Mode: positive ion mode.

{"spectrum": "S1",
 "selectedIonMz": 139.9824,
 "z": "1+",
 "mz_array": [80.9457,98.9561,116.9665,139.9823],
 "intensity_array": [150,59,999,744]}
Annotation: Not annotated. RT = 2.9 min

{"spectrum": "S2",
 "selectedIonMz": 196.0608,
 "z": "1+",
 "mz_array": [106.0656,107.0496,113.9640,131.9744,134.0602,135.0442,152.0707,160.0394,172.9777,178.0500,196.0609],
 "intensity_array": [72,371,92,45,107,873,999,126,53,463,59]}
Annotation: Ion formula C9H10NO4+; adduct and structure open. RT = 2.8 min.
Structure candidates, most likely first: droxidopa, NC(C(=O)O)C(O)c1ccc(O)c(O)c1 as [M+H-H2O]+ (0.30) | [2-(3,4-dihydroxyphenyl)-2-hydroxyethyl]carbamic acid, O=C(O)NCC(O)c1ccc(O)c(O)c1 as [M+H-H2O]+ (0.08) | 5-(3,4-dihydroxyphenyl)-1,3-oxazolidin-2-one, O=C1NCC(c2ccc(O)c(O)c2)O1 as [M+H]+ (0.07) | O=C(O)NC=Cc1ccc(O)c(O)c1 as [M+H]+ (in silico) (0.04) | something else (0.51)
Peak formulas, by exact mass: 196.0609 C9H10NO4+ precursor | 178.0500 C9H8NO3+ | 160.0394 C9H6NO2+ | 152.0707 C8H10NO2+ | 135.0442 C8H7O2+ | 134.0602 C8H8NO+ | 107.0496 C7H7O+ | 106.0656 C7H8N+

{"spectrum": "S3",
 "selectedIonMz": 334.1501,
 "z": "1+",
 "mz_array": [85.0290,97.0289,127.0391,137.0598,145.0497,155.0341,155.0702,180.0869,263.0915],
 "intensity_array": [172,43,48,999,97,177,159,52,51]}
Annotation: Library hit: 2-Hydroxy-4-(2-hydroxyethyl)phenyl-beta-D-glucopyranoside; C14H20O8; [M+NH4]+; OCCc1ccc(OC2OC(CO)C(O)C(O)C2O)c(O)c1. No standard was run, so an isomer is possible. Compound class: Organic oxygen compounds > Organooxygen compounds. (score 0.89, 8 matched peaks). RT = 3.1 min.
Peak formulas, by exact mass: 263.0915 C14H15O5+ | 180.0869 C6H14NO5+ | 155.0702 C8H11O3+ | 145.0497 C6H9O4+ | 137.0598 C8H9O2+ | 127.0391 C6H7O3+ | 85.0290 C4H5O2+

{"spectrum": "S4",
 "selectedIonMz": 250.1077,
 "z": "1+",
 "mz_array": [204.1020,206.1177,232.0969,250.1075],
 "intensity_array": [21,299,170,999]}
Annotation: Likely formula C13H15NO4 ([M+H]+, ion C13H16NO4+). RT = 2.8 min.
Peak formulas, by exact mass: 250.1075 C13H16NO4+ precursor | 232.0969 C13H14NO3+ | 206.1177 C12H16NO2+ | 204.1020 C12H14NO2+

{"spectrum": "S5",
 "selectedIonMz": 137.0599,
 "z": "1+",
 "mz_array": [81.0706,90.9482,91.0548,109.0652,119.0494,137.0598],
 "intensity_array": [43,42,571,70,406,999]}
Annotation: Ion formula C8H9O2+; adduct and structure open. Possibly formed in the source. RT = 2.8 min.
Peak formulas, by exact mass: 137.0598 C8H9O2+ precursor | 119.0494 C8H7O+ | 109.0652 C7H9O+ | 91.0548 C7H7+ | 81.0706 C6H9+

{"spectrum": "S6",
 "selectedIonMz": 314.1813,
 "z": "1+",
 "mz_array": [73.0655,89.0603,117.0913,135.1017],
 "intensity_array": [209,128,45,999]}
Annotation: Likely formula C12H24O8 ([M+NH4]+, ion C12H28NO8+). Likely class: Organooxygen compounds. RT = 2.8 min.
Structure candidates for C12H24O8 [M+NH4]+, most likely first: CCOCCOCCOC1OC(CO)C(O)C(O)C1O (in silico) (0.18) | something else (0.82)
Peak formulas, by exact mass: 135.1017 C6H15O3+ | 117.0913 C6H13O2+ | 89.0603 C4H9O2+ | 73.0655 C4H9O+

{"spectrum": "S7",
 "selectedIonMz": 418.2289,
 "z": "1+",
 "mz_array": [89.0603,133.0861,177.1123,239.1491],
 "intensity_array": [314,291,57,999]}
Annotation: Likely formula C16H32O11 ([M+NH4]+, ion C16H36NO11+). Likely class: Organooxygen compounds. RT = 3.4 min.
Structure candidates for C16H32O11 [M+NH4]+, most likely first: OCCOCCOCCOCCOCCOC1OC(CO)C(O)C(O)C1O (in silico) (0.20) | something else (0.80)
Peak formulas, by exact mass: 239.1491 C10H23O6+ | 177.1123 C8H17O4+ | 133.0861 C6H13O3+ | 89.0603 C4H9O2+

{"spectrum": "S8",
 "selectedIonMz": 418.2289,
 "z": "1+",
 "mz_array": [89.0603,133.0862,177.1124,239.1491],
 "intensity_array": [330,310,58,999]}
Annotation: Likely formula C16H32O11 ([M+NH4]+, ion C16H36NO11+). Likely class: Organooxygen compounds. RT = 3.3 min.
Structure candidates for C16H32O11 [M+NH4]+, most likely first: OCCOCCOCCOCCOCCOC1OC(CO)C(O)C(O)C1O (in silico) (0.20) | something else (0.80)
Peak formulas, by exact mass: 239.1491 C10H23O6+ | 177.1124 C8H17O4+ | 133.0862 C6H13O3+ | 89.0603 C4H9O2+

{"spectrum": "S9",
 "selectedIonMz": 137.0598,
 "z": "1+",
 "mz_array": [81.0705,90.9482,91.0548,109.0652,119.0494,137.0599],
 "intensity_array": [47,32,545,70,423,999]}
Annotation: Ion formula C8H9O2+; adduct and structure open. Possibly formed in the source. RT = 2.7 min.
Peak formulas, by exact mass: 137.0599 C8H9O2+ precursor | 119.0494 C8H7O+ | 109.0652 C7H9O+ | 91.0548 C7H7+ | 81.0705 C6H9+

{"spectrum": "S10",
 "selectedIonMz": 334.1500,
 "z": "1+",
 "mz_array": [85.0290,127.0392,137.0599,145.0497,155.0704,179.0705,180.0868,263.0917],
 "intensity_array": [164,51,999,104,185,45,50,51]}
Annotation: [M+NH4]+, C14H20O8, OCCc1ccc(OC2OC(CO)C(O)C(O)C2O)c(O)c1, 2-Hydroxy-4-(2-hydroxyethyl)phenyl-beta-D-glucopyranoside [level 2] Regioisomers cannot be ruled out by MS2. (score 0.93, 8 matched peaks). RT = 2.9 min.
Peak formulas, by exact mass: 263.0917 C14H15O5+ | 180.0868 C6H14NO5+ | 179.0705 C10H11O3+ | 155.0704 C8H11O3+ | 145.0497 C6H9O4+ | 137.0599 C8H9O2+ | 127.0392 C6H7O3+ | 85.0290 C4H5O2+

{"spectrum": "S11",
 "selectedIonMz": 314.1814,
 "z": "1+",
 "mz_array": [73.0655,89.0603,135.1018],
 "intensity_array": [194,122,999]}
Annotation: Likely formula C12H24O8 ([M+NH4]+, ion C12H28NO8+). Likely class: Organooxygen compounds. RT = 3.1 min.
Structure candidates for C12H24O8 [M+NH4]+, most likely first: CCOCCOCCOC1OC(CO)C(O)C(O)C1O (in silico) (0.18) | something else (0.82)
Peak formulas, by exact mass: 135.1018 C6H15O3+ | 89.0603 C4H9O2+ | 73.0655 C4H9O+

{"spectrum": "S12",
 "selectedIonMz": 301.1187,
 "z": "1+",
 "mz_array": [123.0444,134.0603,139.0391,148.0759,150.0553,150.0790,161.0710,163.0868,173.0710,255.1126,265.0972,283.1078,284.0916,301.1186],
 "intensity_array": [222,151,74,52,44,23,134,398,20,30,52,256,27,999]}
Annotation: Ion formula C16H17N2O4+; adduct and structure open. RT = 2.9 min.
Peak formulas, by exact mass: 301.1186 C16H17N2O4+ precursor | 284.0916 C16H14NO4+ | 283.1078 C16H15N2O3+ | 265.0972 C16H13N2O2+ | 255.1126 C15H15N2O2+ | 173.0710 C10H9N2O+ | 163.0868 C9H11N2O+ | 161.0710 C9H9N2O+ | 150.0553 C8H8NO2+ | 148.0759 C9H10NO+ | 139.0391 C7H7O3+ | 134.0603 C8H8NO+ | 123.0444 C7H7O2+

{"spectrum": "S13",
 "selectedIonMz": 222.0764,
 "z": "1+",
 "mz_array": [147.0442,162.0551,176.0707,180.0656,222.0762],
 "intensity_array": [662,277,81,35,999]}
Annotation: Likely formula C11H11NO4 ([M+H]+, ion C11H12NO4+). Likely class: Carboxylic acids and derivatives. RT = 2.8 min.
Structure candidates for C11H11NO4 [M+H]+, most likely first: 2-[[(E)-3-(4-hydroxyphenyl)prop-2-enoyl]amino]acetic acid, O=C(O)CNC(=O)C=Cc1ccc(O)cc1 (0.43) | something else (0.57)
Peak formulas, by exact mass: 222.0762 C11H12NO4+ precursor | 180.0656 C9H10NO3+ | 176.0707 C10H10NO2+ | 162.0551 C9H8NO2+ | 147.0442 C9H7O2+

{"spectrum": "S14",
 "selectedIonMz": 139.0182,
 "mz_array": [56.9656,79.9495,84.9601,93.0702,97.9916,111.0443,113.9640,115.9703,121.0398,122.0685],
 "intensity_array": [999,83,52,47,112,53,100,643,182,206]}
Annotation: Unassigned. RT = 3.3 min

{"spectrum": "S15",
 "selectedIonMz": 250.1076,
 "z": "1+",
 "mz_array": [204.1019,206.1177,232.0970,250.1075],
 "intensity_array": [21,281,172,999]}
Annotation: Likely formula C13H15NO4 ([M+H]+, ion C13H16NO4+). RT = 2.7 min.
Structure candidates for C13H15NO4 [M+H]+, most likely first: CCC1(O)C(=O)OCc2c1cc1n(c2=O)CCC1 (0.08) | Nc1c2c(c(C(=O)O)c3c1OCCC3)OCCC2 (0.03) | something else (0.89)
Peak formulas, by exact mass: 250.1075 C13H16NO4+ precursor | 232.0970 C13H14NO3+ | 206.1177 C12H16NO2+ | 204.1019 C12H14NO2+

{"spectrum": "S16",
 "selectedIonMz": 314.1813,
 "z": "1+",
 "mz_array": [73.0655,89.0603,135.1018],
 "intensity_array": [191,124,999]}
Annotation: Likely formula C12H24O8 ([M+NH4]+, ion C12H28NO8+). Likely class: Organooxygen compounds. RT = 2.9 min.
Structure candidates for C12H24O8 [M+NH4]+, most likely first: CCOCCOCCOC1OC(CO)C(O)C(O)C1O (in silico) (0.18) | something else (0.82)
Peak formulas, by exact mass: 135.1018 C6H15O3+ | 89.0603 C4H9O2+ | 73.0655 C4H9O+

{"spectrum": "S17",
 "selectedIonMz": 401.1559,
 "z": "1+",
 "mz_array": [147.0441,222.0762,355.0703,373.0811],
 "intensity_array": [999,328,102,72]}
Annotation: Likely formula C17H21NO9 ([M+NH4]+, ion C17H25N2O9+). RT = 2.7 min.
Peak formulas, by exact mass: 222.0762 C11H12NO4+ | 147.0441 C9H7O2+

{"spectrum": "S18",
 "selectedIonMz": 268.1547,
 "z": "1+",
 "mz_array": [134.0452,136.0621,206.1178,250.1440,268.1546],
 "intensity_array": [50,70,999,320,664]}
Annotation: Best ion formula, uncertain: C14H22NO4+. RT = 3.1 min.
Peak formulas, by exact mass: 268.1546 C14H22NO4+ precursor | 250.1440 C14H20NO3+ | 206.1178 C12H16NO2+ | 134.0452 C4H8NO4+

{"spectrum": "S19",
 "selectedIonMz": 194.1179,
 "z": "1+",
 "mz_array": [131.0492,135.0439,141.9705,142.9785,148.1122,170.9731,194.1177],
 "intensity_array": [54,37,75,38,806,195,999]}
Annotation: Likely formula C11H15NO2 ([M+H]+, ion C11H16NO2+). RT = 2.9 min.
Structure candidates for C11H15NO2 [M+H]+, most likely first: N,N-Dimethyl-phenylalanine, CN(C)C(Cc1ccccc1)C(=O)O (0.27) | something else (0.73)
Peak formulas, by exact mass: 194.1177 C11H16NO2+ precursor | 148.1122 C10H14N+ | 135.0439 C8H7O2+ | 131.0492 C9H7O+

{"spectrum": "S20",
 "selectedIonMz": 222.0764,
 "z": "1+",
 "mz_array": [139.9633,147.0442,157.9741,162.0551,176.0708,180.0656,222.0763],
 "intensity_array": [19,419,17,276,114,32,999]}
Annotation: Ion formula C11H12NO4+; adduct and structure open. Likely class: Carboxylic acids and derivatives. RT = 2.7 min.
Peak formulas, by exact mass: 222.0763 C11H12NO4+ precursor | 180.0656 C9H10NO3+ | 176.0708 C10H10NO2+ | 162.0551 C9H8NO2+ | 147.0442 C9H7O2+

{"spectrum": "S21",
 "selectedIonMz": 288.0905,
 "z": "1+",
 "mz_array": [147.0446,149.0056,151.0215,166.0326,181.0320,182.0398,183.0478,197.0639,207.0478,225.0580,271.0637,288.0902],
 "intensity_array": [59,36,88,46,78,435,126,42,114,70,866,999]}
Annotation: Ion formula C12H18NO5S+; adduct and structure open. Likely class: Phenols. RT = 3.5 min.
Peak formulas, by exact mass: 288.0902 C12H18NO5S+ precursor | 271.0637 C12H15O5S+ | 225.0580 C11H13O3S+ | 207.0478 C11H11O2S+ | 197.0639 C10H13O2S+ | 183.0478 C9H11O2S+ | 182.0398 C9H10O2S+• | 181.0320 C9H9O2S+ | 166.0326 C8H8NOS+ | 151.0215 C8H7OS+ | 149.0056 C8H5OS+ | 147.0446 C9H7O2+

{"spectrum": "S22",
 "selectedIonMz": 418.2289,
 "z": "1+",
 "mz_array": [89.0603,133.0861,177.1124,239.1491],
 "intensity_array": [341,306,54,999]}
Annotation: Likely formula C16H32O11 ([M+NH4]+, ion C16H36NO11+). Likely class: Organooxygen compounds. RT = 3.5 min.
Structure candidates for C16H32O11 [M+NH4]+, most likely first: OCCOCCOCCOCCOCCOC1OC(CO)C(O)C(O)C1O (in silico) (0.20) | something else (0.80)
Peak formulas, by exact mass: 239.1491 C10H23O6+ | 177.1124 C8H17O4+ | 133.0861 C6H13O3+ | 89.0603 C4H9O2+

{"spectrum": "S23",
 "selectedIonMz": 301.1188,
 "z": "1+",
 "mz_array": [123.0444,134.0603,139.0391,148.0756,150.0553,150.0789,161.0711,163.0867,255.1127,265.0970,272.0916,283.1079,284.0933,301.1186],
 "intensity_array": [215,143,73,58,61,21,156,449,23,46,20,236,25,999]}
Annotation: Ion formula C16H17N2O4+; adduct and structure open. RT = 3.0 min.
Peak formulas, by exact mass: 301.1186 C16H17N2O4+ precursor | 284.0933 C16H14NO4+ | 283.1079 C16H15N2O3+ | 272.0916 C15H14NO4+ | 265.0970 C16H13N2O2+ | 255.1127 C15H15N2O2+ | 163.0867 C9H11N2O+ | 161.0711 C9H9N2O+ | 150.0553 C8H8NO2+ | 148.0756 C9H10NO+ | 139.0391 C7H7O3+ | 134.0603 C8H8NO+ | 123.0444 C7H7O2+

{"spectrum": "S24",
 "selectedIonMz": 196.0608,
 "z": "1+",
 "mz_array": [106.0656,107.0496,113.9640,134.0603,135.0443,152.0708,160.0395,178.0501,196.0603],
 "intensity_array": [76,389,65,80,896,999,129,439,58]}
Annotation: Ion formula C9H10NO4+; adduct and structure open. RT = 3.0 min.
Peak formulas, by exact mass: 196.0603 C9H10NO4+ precursor | 178.0501 C9H8NO3+ | 160.0395 C9H6NO2+ | 152.0708 C8H10NO2+ | 135.0443 C8H7O2+ | 134.0603 C8H8NO+ | 107.0496 C7H7O+ | 106.0656 C7H8N+

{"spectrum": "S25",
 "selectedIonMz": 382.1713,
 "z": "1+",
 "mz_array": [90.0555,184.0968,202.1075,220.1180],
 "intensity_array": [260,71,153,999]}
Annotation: Ion formula C15H28NO10+; adduct and structure open. Likely class: Fatty Acyls. RT = 2.7 min.
Peak formulas, by exact mass: 220.1180 C9H18NO5+ | 202.1075 C9H16NO4+ | 184.0968 C9H14NO3+ | 90.0555 C3H8NO2+

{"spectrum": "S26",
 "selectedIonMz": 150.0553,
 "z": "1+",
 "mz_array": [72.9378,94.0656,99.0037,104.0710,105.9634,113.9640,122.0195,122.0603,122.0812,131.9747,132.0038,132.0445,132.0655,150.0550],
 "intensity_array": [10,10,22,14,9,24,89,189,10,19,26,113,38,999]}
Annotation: Ion formula C8H8NO2+; adduct and structure open. RT = 3.4 min.
Structure candidates for C8H7NO2 [M+H]+, most likely first: 3H-indole-2,3-diol, OC1=Nc2ccccc2C1O (0.30) | 2-oxo-N-phenylacetamide, O=CC(=O)Nc1ccccc1 (0.04) | something else (0.66)
Peak formulas, by exact mass: 150.0550 C8H8NO2+ precursor | 132.0445 C8H6NO+ | 122.0603 C7H8NO+ | 94.0656 C6H8N+

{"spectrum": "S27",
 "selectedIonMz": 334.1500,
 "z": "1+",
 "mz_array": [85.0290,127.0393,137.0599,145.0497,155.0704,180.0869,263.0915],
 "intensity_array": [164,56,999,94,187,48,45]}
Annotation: [M+NH4]+, C14H20O8, OCC1OC(Oc2ccc(CCO)cc2O)C(O)C(O)C1O, 2-Hydroxy-4-(2-hydroxyethyl)phenyl-beta-D-glucopyranoside [level 2] A positional isomer or stereoisomer could give the same spectrum. RT = 3.0 min.
Peak formulas, by exact mass: 263.0915 C14H15O5+ | 180.0869 C6H14NO5+ | 155.0704 C8H11O3+ | 145.0497 C6H9O4+ | 137.0599 C8H9O2+ | 127.0393 C6H7O3+ | 85.0290 C4H5O2+

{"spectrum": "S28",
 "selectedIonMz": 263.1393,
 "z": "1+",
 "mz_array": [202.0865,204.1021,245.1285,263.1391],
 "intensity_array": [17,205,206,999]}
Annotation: Likely formula C14H18N2O3 ([M+H]+, ion C14H19N2O3+). RT = 2.8 min.
Peak formulas, by exact mass: 263.1391 C14H19N2O3+ precursor | 245.1285 C14H17N2O2+ | 204.1021 C12H14NO2+ | 202.0865 C12H12NO2+

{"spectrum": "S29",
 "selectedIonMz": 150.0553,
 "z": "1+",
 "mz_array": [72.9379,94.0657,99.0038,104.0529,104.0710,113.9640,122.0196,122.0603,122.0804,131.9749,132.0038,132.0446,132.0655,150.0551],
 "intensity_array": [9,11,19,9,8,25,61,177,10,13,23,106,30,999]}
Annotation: Ion formula C8H8NO2+; adduct and structure open. RT = 3.2 min.
Structure candidates for C8H7NO2 [M+H]+, most likely first: 3H-indole-2,3-diol, OC1=Nc2ccccc2C1O (0.30) | 2-oxo-N-phenylacetamide, O=CC(=O)Nc1ccccc1 (0.04) | something else (0.66)
Peak formulas, by exact mass: 150.0551 C8H8NO2+ precursor | 132.0446 C8H6NO+ | 122.0603 C7H8NO+ | 94.0657 C6H8N+

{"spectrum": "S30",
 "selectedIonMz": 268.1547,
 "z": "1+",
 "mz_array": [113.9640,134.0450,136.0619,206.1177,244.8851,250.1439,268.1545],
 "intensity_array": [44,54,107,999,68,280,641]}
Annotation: Best ion formula, uncertain: C14H22NO4+. RT = 3.2 min.
Peak formulas, by exact mass: 268.1545 C14H22NO4+ precursor | 250.1439 C14H20NO3+ | 206.1177 C12H16NO2+ | 134.0450 C4H8NO4+

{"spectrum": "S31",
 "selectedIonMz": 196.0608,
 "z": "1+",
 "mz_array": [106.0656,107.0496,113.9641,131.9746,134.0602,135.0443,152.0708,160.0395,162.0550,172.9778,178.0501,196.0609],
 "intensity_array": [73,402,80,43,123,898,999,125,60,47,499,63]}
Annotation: Ion formula C9H10NO4+; adduct and structure open. RT = 2.9 min.
Structure candidates, most likely first: droxidopa, NC(C(=O)O)C(O)c1ccc(O)c(O)c1 as [M+H-H2O]+ (0.30) | [2-(3,4-dihydroxyphenyl)-2-hydroxyethyl]carbamic acid, O=C(O)NCC(O)c1ccc(O)c(O)c1 as [M+H-H2O]+ (0.08) | 5-(3,4-dihydroxyphenyl)-1,3-oxazolidin-2-one, O=C1NCC(c2ccc(O)c(O)c2)O1 as [M+H]+ (0.07) | O=C(O)NC=Cc1ccc(O)c(O)c1 as [M+H]+ (in silico) (0.04) | something else (0.51)
Peak formulas, by exact mass: 196.0609 C9H10NO4+ precursor | 178.0501 C9H8NO3+ | 160.0395 C9H6NO2+ | 152.0708 C8H10NO2+ | 135.0443 C8H7O2+ | 134.0602 C8H8NO+ | 107.0496 C7H7O+ | 106.0656 C7H8N+

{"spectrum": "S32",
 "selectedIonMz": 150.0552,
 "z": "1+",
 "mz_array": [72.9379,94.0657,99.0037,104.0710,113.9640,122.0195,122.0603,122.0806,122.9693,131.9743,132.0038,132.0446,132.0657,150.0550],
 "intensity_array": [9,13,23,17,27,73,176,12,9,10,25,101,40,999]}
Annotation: Ion formula C8H8NO2+; adduct and structure open. RT = 3.3 min.
Structure candidates for C8H7NO2 [M+H]+, most likely first: 3H-indole-2,3-diol, OC1=Nc2ccccc2C1O (0.30) | 2-oxo-N-phenylacetamide, O=CC(=O)Nc1ccccc1 (0.04) | something else (0.66)
Peak formulas, by exact mass: 150.0550 C8H8NO2+ precursor | 132.0446 C8H6NO+ | 122.0603 C7H8NO+ | 94.0657 C6H8N+

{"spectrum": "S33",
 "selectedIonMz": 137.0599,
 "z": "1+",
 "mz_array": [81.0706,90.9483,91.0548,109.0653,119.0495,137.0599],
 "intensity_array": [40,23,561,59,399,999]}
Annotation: Ion formula C8H9O2+; adduct and structure open. RT = 2.9 min.
Peak formulas, by exact mass: 137.0599 C8H9O2+ precursor | 119.0495 C8H7O+ | 109.0653 C7H9O+ | 91.0548 C7H7+ | 81.0706 C6H9+

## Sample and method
Sample origin: Piper nigrum
Acquired on: Q Exactive
Material: leaf
Project: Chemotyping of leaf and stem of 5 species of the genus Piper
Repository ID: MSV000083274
